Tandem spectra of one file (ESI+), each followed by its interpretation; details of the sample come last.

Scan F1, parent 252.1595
strong (>30%): 252.160 [precursor] 234.149 [C14H20NO2+ loss of H2O] 206.154 [C13H20NO+ loss of CH2O2]
medium (5-30%): 59.050 [C3H7O+ loss of C11H15NO2] 235.152
weak (<5%): 207.158 117.091 [C6H13O2+ loss of C8H9NO] 123.081 [C8H11O+ loss of C6H11NO2] 95.085 [C7H11+ loss of C7H11NO3] 235.134 [C14H19O3+ loss of NH3] 242.210 177.026 216.036 65.967 74.023
Likely formula C14H21NO3 ([M+H]+, ion C14H22NO3+). tR 220 s.
Chance of each structure for C14H21NO3 [M+H]+: 10% CC(C)CC(NCCc1ccc(O)cc1)C(=O)O | 6% 8-(5-hydroxy-6-methyl-2-pyridinyl)octanoic acid, Cc1nc(CCCCCCCC(=O)O)ccc1O | 5% 2-[(2-hydroxy-2-phenylethyl)amino]-4-methylpentanoic acid, CC(C)CC(NCC(O)c1ccccc1)C(=O)O | 79% none of these

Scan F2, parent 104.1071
strong (>30%): 104.107 [precursor]
medium (5-30%): 58.066 [C3H8N+ loss of C2H6O] 60.081 [C3H10N+ loss of C2H4O]
weak (<5%): 60.045 [C2H6NO+ loss of C3H8] 59.069
Composition C5H14NO+; not identified further. Likely class: Organonitrogen compounds. tR 39 s.

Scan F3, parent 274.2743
strong (>30%): 274.274 [precursor]
medium (5-30%): 88.076 106.087
weak (<5%): 90.977 80.948 256.264 [C16H34NO+ loss of H2O] 121.102 [C9H13+ loss of C7H23NO2] 130.953 70.066 123.081 63.088
Composition C16H36NO2+; not identified further. tR 339 s.

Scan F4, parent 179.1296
strong (>30%): 137.083 [C6H9N4+ loss of C3H6]
medium (5-30%): 95.061 [C5H7N2+ loss of C4H8N2] 179.130 [precursor] 138.103 [C7H12N3+ loss of C2H3N] 139.098 [C6H11N4+ loss of C3H4] 138.086 97.076 [C5H9N2+ loss of C4H6N2] 136.087 [C7H10N3+ loss of C2H5N] 110.071 [C5H8N3+ loss of C4H7N] 116.972 96.056 [C4H6N3+ loss of C5H9N] 112.087 [C5H10N3+ loss of C4H5N] 122.072 [C6H8N3+ loss of C3H7N]
weak (<5%): 120.056 [C6H6N3+ loss of C3H9N] 138.067 109.076 68.050 70.066 111.969 69.045 111.092 139.988 137.108 81.045 161.082 162.103 134.072 123.081 124.087 121.077 56.050 98.071 97.040 123.092
Composition C9H15N4+; not identified further. tR 461 s.

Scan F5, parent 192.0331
strong (>30%): 146.028 [C5H8NO2S+ loss of CH2O2]
medium (5-30%): 88.039 [C3H6NO2+ loss of C3H4O2S] 100.022 [C4H6NS+ loss of C2H4O4] 105.001 [C3H5O2S+ loss of C3H5NO2] 192.033 [precursor] 86.990 [C3H3OS+ loss of C3H7NO3] 135.003 58.996 [C2H3S+ loss of C4H7NO4] 147.031 107.960
weak (<5%): 175.006 129.001 [C5H5O2S+ loss of CH5NO2]
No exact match. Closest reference: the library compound, CC(NC(CS)C(=O)O)C(=O)O ([M+H]+ 194.0482), shifted by -2.0157 (-H2). Formula C6H9NO4S, [M+H]+. Probably two fewer hydrogens (one more ring or double bond); the site is not known. The link is tentative. tR 46 s.

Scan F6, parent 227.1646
strong (>30%): 209.154 [C13H21O2+ loss of H2O]
medium (5-30%): 90.977 210.157 153.091 [C9H13O2+ loss of C4H10O] 57.070 [C4H9+ loss of C9H14O3]
weak (<5%): 180.175 227.165 [precursor] 83.086 151.112 163.148
Composition C13H23O3+; not identified further. tR 285 s.

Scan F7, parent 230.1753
strong (>30%): 195.139 [C12H19O2+ loss of H2O + NH3] 177.128 [C12H17O+ loss of 2 H2O + NH3] 137.097 [C9H13O+ loss of C3H11NO2] 121.102 [C9H13+ loss of C3H11NO3]
medium (5-30%): 149.133 [C11H17+ loss of CH7NO3] 196.142 213.149 [C12H21O3+ loss of NH3] 153.128 [C10H17O+ loss of C2H7NO2] 119.086 [C9H11+ loss of C3H13NO3] 111.081 [C7H11O+ loss of C5H13NO2] 159.117 109.102 [C8H13+ loss of C4H11NO3] 135.117 [C10H15+ loss of C2H9NO3] 155.107 [C9H15O2+ loss of C3H9NO] 150.136
weak (<5%): 95.086 [C7H11+ loss of C5H13NO3] 85.065 [C5H9O+ loss of C7H15NO2] 167.144 [C11H19O+ loss of CH5NO2] 178.131 122.105 107.086 [C8H11+ loss of C4H13NO3] 139.076 138.100 97.065 [C6H9O+ loss of C6H15NO2] 93.070 [C7H9+ loss of C5H15NO3] 109.065 [C7H9O+ loss of C5H15NO2] 57.070 166.039 152.039 148.974 155.071 159.923 105.070 [C8H9+ loss of C4H15NO3] 156.959 207.058 73.888
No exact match. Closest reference: 2-((1S)-1-Hydroxypentyl)-4-methoxy-2,3-dihydropyran-6-one, CCCCC(O)C1CC(OC)=CC(=O)O1 ([M+NH4]+ 232.1543), shifted by -1.9793 (+CH2 -O). Ion C12H24NO3+, neutral C12H20O3. The formula is firmer than the structure. tR 282 s.

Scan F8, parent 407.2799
strong (>30%): 353.248 [C24H33O2+ loss of 3 H2O] 243.138 307.242 [C23H31+ loss of CH8O5]
medium (5-30%): 371.259 [C24H35O3+ loss of 2 H2O] 335.237 [C24H31O+ loss of H8O4] 354.251 213.164 [C16H21+ loss of C8H18O5] 389.269 [C24H37O4+ loss of H2O] 197.133 [C15H17+] 271.170 147.117 [C11H15+] 308.246 336.241 244.141 145.102 [C11H13+] 372.262 231.175 [C16H23O+ loss of C8H16O4] 245.154 [C16H21O2+ loss of C8H18O3] 227.143 325.253 [C23H33O+ loss of CH6O4] 285.185 225.164 161.133 [C12H17+] 191.107 [C12H15O2+] 109.102 [C8H13+] 159.117 [C12H15+]
weak (<5%): 185.133 [C14H17+] 81.070 [C6H9+] 199.149 [C15H19+] 211.148 [C16H19+ loss of C8H20O5] 317.227 [C24H29+ loss of H10O5] 157.102 [C12H13+] 105.070 [C8H9+] 107.086 [C8H11+] 253.159 163.112 [C11H15O+]
C24H38O5, seen as [M+H]+. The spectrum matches 3-alpha-7-beta-12-keto, CC(CCC(=O)O)C1CCC2C3C(O)CC4CC(O)CCC4(C)C3CC(=O)C12C (MSI level 2). (Steroids and steroid derivatives). tR 300 s.

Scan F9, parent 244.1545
strong (>30%): 169.086 [C9H13O3+ loss of C3H9NO] 109.065 [C7H9O+ loss of C5H13NO3] 123.081 [C8H11O+ loss of C4H11NO3] 167.107 [C10H15O2+ loss of C2H7NO2]
medium (5-30%): 121.102 [C9H13+ loss of C3H9NO4] 149.096 [C10H13O+ loss of C2H9NO3] 81.070 [C6H9+ loss of C6H13NO4] 227.128 [C12H19O4+ loss of NH3] 141.092 [C8H13O2+ loss of C4H9NO2] 209.118 [C12H17O3+ loss of H2O + NH3] 229.108 95.086 [C7H11+ loss of C5H11NO4] 111.044 [C6H7O2+ loss of C6H15NO2] 127.076 [C7H11O2+ loss of C5H11NO2] 170.090 167.071 [C9H11O3+ loss of C3H11NO] 124.084 139.112 [C9H15O+ loss of C3H7NO3] 91.890 191.107 [C12H15O2+ loss of 2 H2O + NH3]
weak (<5%): 99.044 [C5H7O2+ loss of C7H15NO2] 183.138 [C11H19O2+ loss of CH3NO2] 85.065 [C5H9O+ loss of C7H13NO3] 147.117 [C11H15+ loss of CH7NO4] 151.076 [C9H11O2+ loss of C3H11NO2] 111.081 [C7H11O+ loss of C5H11NO3] 150.099 112.101 58.978
Composition C12H22NO4+; not identified further. tR 246 s.

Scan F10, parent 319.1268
strong (>30%): 319.127 [precursor] 301.117 [C14H18N2NaO4+ loss of H2O]
medium (5-30%): 231.110 [C11H16N2NaO2+ loss of C3H4O3] 213.101 [C11H14N2NaO+ loss of C3H6O4] 302.119 257.126 [C13H18N2NaO2+ loss of CH2O3]
weak (<5%): 93.070 [C7H9+] 247.841 185.050 123.081 [C8H11O+ loss of C6H9N2NaO4] 54.045 54.895 69.057
Likely formula C14H20N2O5 ([M+Na]+, ion C14H20N2NaO5+). tR 203 s.
Chance of each structure for C14H20N2O5 [M+Na]+: 20% CC(=O)NC(CCCCn1c(C=O)ccc1CO)C(=O)O (in silico) | 7% CC=CC1CC(C(=O)O)N2C(=O)CC(O)C(NC(C)=O)C12 | 73% none of these

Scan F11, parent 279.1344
strong (>30%): 175.123 [C11H15N2+ loss of C3H4O4] 148.113 [C10H14N+ loss of C4H5NO4] 122.060 [C7H8NO+ loss of C7H11NO3] 82.065 [C5H8N+ loss of C9H11NO4] 146.097 [C10H12N+ loss of C4H7NO4] 134.097 [C9H12N+ loss of C5H7NO4] 191.119 [C11H15N2O+ loss of C3H4O3]
medium (5-30%): 237.124 [C12H17N2O3+ loss of C2H2O] 128.071 [C6H10NO2+ loss of C8H9NO2] 192.103 [C11H14NO2+ loss of C3H5NO2] 94.065 [C6H8N+ loss of C8H11NO4] 84.081 [C5H10N+ loss of C9H9NO4] 219.113 [C12H15N2O2+ loss of C2H4O2] 163.123 [C10H15N2+ loss of C4H4O4] 158.097 [C11H12N+ loss of C3H7NO4] 174.092 [C11H12NO+ loss of C3H7NO3] 148.076 [C9H10NO+ loss of C5H9NO3] 149.116 176.127 251.139 [C13H19N2O3+ loss of CO] 60.045 [C2H6NO+] 74.024 [C2H4NO2+] 204.044 279.134 [precursor] 176.107 [C11H14NO+ loss of C3H5NO3] 120.081 [C8H10N+ loss of C6H9NO4] 124.076 [C7H10NO+ loss of C7H9NO3] 170.082 [C8H12NO3+ loss of C6H7NO] 111.044 [C6H7O2+ loss of C8H12N2O2] 209.129 [C11H17N2O2+ loss of C3H2O2] 110.060 [C6H8NO+ loss of C8H11NO3] 123.064 96.081 [C6H10N+ loss of C8H9NO4] 161.107 [C10H13N2+ loss of C4H6O4] 115.076 [C6H11O2+ loss of C8H8N2O2] 233.129 [C13H17N2O2+ loss of CH2O2]
Tentative composition C14H19N2O4+. tR 202 s.

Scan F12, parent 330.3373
strong (>30%): 330.337 [precursor]
medium (5-30%): 88.076 [C4H10NO+] 312.327 [C20H42NO+ loss of H2O] 275.128 106.087 [C4H12NO2+]
weak (<5%): 57.070 [C4H9+] 70.065 [C4H8N+] 80.948 121.102 [C9H13+] 95.086 [C7H11+] 247.133 90.977 277.217 69.070 [C5H9+] 81.070 [C6H9+] 135.117 [C10H15+ loss of C10H29NO2] 109.102 [C8H13+] 231.211 91.892 219.139 193.122 303.196 187.133 114.007 295.228 71.086 [C5H11+] 83.086 [C6H11+] 67.055 [C5H7+] 139.112 [C9H15O+ loss of C11H29NO] 203.107 137.097 64.978 93.070 [C7H9+] 101.952 61.943
Composition C20H44NO2+; not identified further. tR 350 s.
Chance of each structure: 10% eicosanoate, CCCCCCCCCCCCCCCCCCCC(=O)O as [M+NH4]+ | 6% 2-[hexadecyl(2-hydroxyethyl)amino]ethanol, CCCCCCCCCCCCCCCCN(CCO)CCO as [M+H]+ | 5% Methyl nonadecanoate, CCCCCCCCCCCCCCCCCCC(=O)OC as [M+NH4]+ | 79% none of these

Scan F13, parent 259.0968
strong (>30%): 149.060 [C9H9O2+ loss of C6H6O2] 121.065 [C8H9O+ loss of C7H6O3]
medium (5-30%): 259.097 [precursor] 137.060 [C8H9O2+ loss of C7H6O2] 123.081 [C8H11O+ loss of C7H4O3] 91.892 95.086 [C7H11+ loss of C8H4O4] 165.055 [C9H9O3+ loss of C6H6O] 150.063 165.092 161.133 213.092 [C14H13O2+ loss of CH2O2] 183.102 241.085 81.070 [C6H9+ loss of C9H6O4] 91.890 148.006 97.065 [C6H9O+ loss of C9H6O3] 100.070
Composition C15H15O4+; not identified further. Likely class: Stilbenes. tR 251 s.

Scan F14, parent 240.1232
strong (>30%): 240.123 [precursor] 181.050 [C9H9O4+ loss of C3H9N] 60.081 [C3H10N+ loss of C9H8O4]
medium (5-30%): 109.065 [C7H9O+ loss of C5H9NO3] 58.066 [C3H8N+ loss of C9H10O4] 137.060 [C8H9O2+ loss of C4H9NO2] 194.118 [C11H16NO2+ loss of CH2O2] 234.961 162.055 [C9H8NO2+ loss of C3H10O2] 217.040 123.081 [C8H11O+ loss of C4H7NO3] 222.112 [C12H16NO3+ loss of H2O] 54.945 195.112 71.050 [C4H7O+ loss of C8H11NO3] 55.071 71.884
Composition C12H18NO4+; not identified further. tR 194 s.
Chance of each structure: 19% 3-(3,4-dihydroxyphenyl)-2-(propylamino)propanoic acid, CCCNC(Cc1ccc(O)c(O)c1)C(=O)O as [M+H]+ | 11% [1-carboxy-2-(3,4-dihydroxyphenyl)ethyl]-trimethylazanium, C[N+](C)(C)C(Cc1ccc(O)c(O)c1)C(=O)O as [M+H]+ | 70% none of these

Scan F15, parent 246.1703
strong (>30%): 109.065 [C7H9O+ loss of C5H15NO3] 169.086 [C9H13O3+ loss of C3H11NO] 124.088 193.123 [C12H17O2+ loss of 2 H2O + NH3]
medium (5-30%): 123.117 [C9H15+ loss of C3H9NO4] 135.081 [C9H11O+ loss of C3H13NO3] 123.081 [C8H11O+ loss of C4H13NO3] 211.134 [C12H19O3+ loss of H2O + NH3] 183.139 [C11H19O2+ loss of CH5NO2] 229.108 165.128 [C11H17O+ loss of CH7NO3] 229.144 [C12H21O4+ loss of NH3] 81.070 [C6H9+ loss of C6H15NO4] 107.086 [C8H11+ loss of C4H13NO4] 175.112 [C12H15O+ loss of H9NO3] 160.061 [C6H10NO4+ loss of C6H14] 170.090 111.044 [C6H7O2+ loss of C6H17NO2] 132.066 141.092 [C8H13O2+ loss of C4H11NO2] 151.112 [C10H15O+ loss of C2H9NO3] 110.068 194.126 95.086 [C7H11+ loss of C5H13NO4] 147.117 [C11H15+ loss of CH9NO4]
weak (<5%): 127.076 [C7H11O2+ loss of C5H13NO2] 85.065 [C5H9O+ loss of C7H15NO3] 212.137 125.097 [C8H13O+ loss of C4H11NO3] 90.977 101.060 166.132 124.120 97.065 115.076 121.102
Likely formula C12H20O4 ([M+NH4]+, ion C12H24NO4+). tR 244 s.

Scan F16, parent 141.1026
strong (>30%): 99.092 [C5H11N2+ loss of C2H2O] 82.065 [C5H8N+ loss of C2H5NO]
medium (5-30%): 100.112 141.103 [precursor] 58.066 [C3H8N+ loss of C4H5NO] 83.086 [C6H11+ loss of CH2N2O] 59.061 [C2H7N2+ loss of C5H6O] 60.045 [C2H6NO+ loss of C5H7N] 100.076 [C5H10NO+ loss of C2H3N] 100.095 98.097 [C6H12N+ loss of HNCO]
weak (<5%): 55.055 95.061 101.071 118.968 123.092 100.087 83.061 90.977 116.972 83.069
Composition C7H13N2O+; not identified further. tR 578 s.

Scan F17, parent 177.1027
strong (>30%): 177.103 [precursor]
medium (5-30%): 80.050 [C5H6N+ (piece *c1cccnc1)] 98.060 [C5H8NO+ (piece *C1CCC(=O)N1C)]
weak (<5%): 146.061 [C9H8NO+ loss of CH5N] 119.050 172.953 128.951 102.055 70.065 [C4H8N+ pyrrolinium (proline/pyrrolidine immonium)] 81.053 159.077 91.054 154.942 149.071 [C8H9N2O+ loss of C2H4] 118.065 [C8H8N+ loss of C2H5NO]
C10H12N2O, seen as [M+H]+. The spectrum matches cotinine, CN1C(=O)CCC1c1cccnc1 (MSI level 2). (Pyridines and derivatives). tR 53 s.

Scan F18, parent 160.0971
strong (>30%): 142.087 [C7H12NO2+ loss of H2O] 98.060 [C5H8NO+ loss of C2H6O2] 132.066 [C5H10NO3+ loss of C2H4] 160.097 [precursor] 86.060 [C4H8NO+ loss of C3H6O2]
medium (5-30%): 129.066 114.055 [C5H8NO2+ loss of C2H6O] 113.964 88.040 [C3H6NO2+ loss of C4H8O] 102.055 [C4H8NO2+ loss of C3H6O] 74.060 [C3H8NO+ loss of C4H6O2] 124.076 [C7H10NO+ loss of 2 H2O] 60.045 [C2H6NO+ loss of C5H8O2] 56.050 [C3H6N+ loss of C4H8O3] 143.090 84.960 131.975 130.051 [C5H8NO3+ loss of C2H6]
weak (<5%): 130.070 99.064 138.035 70.065 72.081 131.082 133.069 69.034
Likely formula C7H13NO3 ([M+H]+, ion C7H14NO3+). tR 62 s.
Chance of each structure for C7H13NO3 [M+H]+: 10% 1-(2,3-dihydroxypropyl)pyrrolidin-2-one, O=C1CCCN1CC(O)CO (in silico) | 90% none of these

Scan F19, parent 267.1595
strong (>30%): 123.081 [C8H11O+ loss of C7H12O3] 169.086 [C9H13O3+ loss of C6H10O] 109.065 [C7H9O+ loss of C8H14O3] 184.100
medium (5-30%): 121.102 [C9H13+ loss of C6H10O4] 163.112 [C11H15O+ loss of C4H8O3] 267.159 [precursor] 143.107 [C8H15O2+ loss of C7H8O2] 119.086 [C9H11+ loss of C6H12O4] 135.081 [C9H11O+ loss of C6H12O3] 185.108 113.060 [C6H9O2+ loss of C9H14O2] 185.133 [C14H17+ loss of CH6O4] 211.124 161.133 [C12H17+ loss of C3H6O4] 81.070 [C6H9+ loss of C9H14O4] 80.948 191.107 [C12H15O2+ loss of C3H8O2] 125.096 [C8H13O+ loss of C7H10O3] 141.091 [C8H13O2+ loss of C7H10O2] 124.084 183.092 111.044 [C6H7O2+ loss of C9H16O2] 85.065 [C5H9O+ loss of C10H14O3] 257.038 181.796 170.090 137.097 [C9H13O+ loss of C6H10O3] 189.127 [C13H17O+ loss of C2H6O3] 256.723 107.086 [C8H11+ loss of C7H12O4] 83.111
weak (<5%): 71.038
Composition C15H23O4+; not identified further. tR 283 s.

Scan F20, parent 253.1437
strong (>30%): 193.123 [C12H17O2+ loss of C2H4O2] 135.081 [C9H11O+ loss of C5H10O3] 69.070 [C5H9+ loss of C9H12O4] 212.238
medium (5-30%): 97.101 [C7H13+ loss of C7H8O4] 83.086 [C6H11+ loss of C8H10O4] 111.117 [C8H15+ loss of C6H6O4] 194.126 195.102 [C11H15O3+ loss of C3H6O] 253.143 [precursor] 123.042 55.055 [C4H7+ loss of C10H14O4] 235.133 [C14H19O3+ loss of H2O] 125.133 [C9H17+ loss of C5H4O4] 136.084 123.081 [C8H11O+ loss of C6H10O3] 175.112 [C12H15O+ loss of C2H6O3] 60.045 217.123 [C14H17O2+ loss of 2 H2O] 57.070 [C4H9+ loss of C10H12O4] 71.086 [C5H11+ loss of C9H10O4] 159.117 [C12H15+ loss of C2H6O4] 123.117 [C9H15+ loss of C5H6O4] 95.086 [C7H11+ loss of C7H10O4] 177.044 135.117 [C10H15+ loss of C4H6O4] 113.060 [C6H9O2+ loss of C8H12O2] 186.913 177.091 [C11H13O2+ loss of C3H8O2] 149.096 [C10H13O+ loss of C4H8O3] 121.101 [C9H13+ loss of C5H8O4] 242.953
weak (<5%): 133.102 [C10H13+ loss of C4H8O4] 118.097 200.022 65.941
Likely formula C14H20O4 ([M+H]+, ion C14H21O4+). tR 303 s.

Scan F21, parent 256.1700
strong (>30%): 167.086 [C13H11+ loss of C4H11NO]
medium (5-30%): 135.117 [C10H15+ loss of C7H7NO] 168.089 239.064 97.065 [C6H9O+ loss of C11H13N] 239.128 109.101 [C8H13+ loss of C9H9NO] 250.940 113.060
weak (<5%): 137.097 [C9H13O+ loss of C8H9N] 140.069 95.086 [C7H11+ loss of C10H11NO] 109.065 123.081 95.094 89.060 165.070 224.755 134.090 116.996 67.055 99.117
Composition C17H22NO+; not identified further. Likely class: Benzene and substituted derivatives. tR 255 s.

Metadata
Sample origin: Rattus norvegicus
Instrument: Q Exactive
Sex: female
Dataset: Nicotine Feeding Response Metabolomics
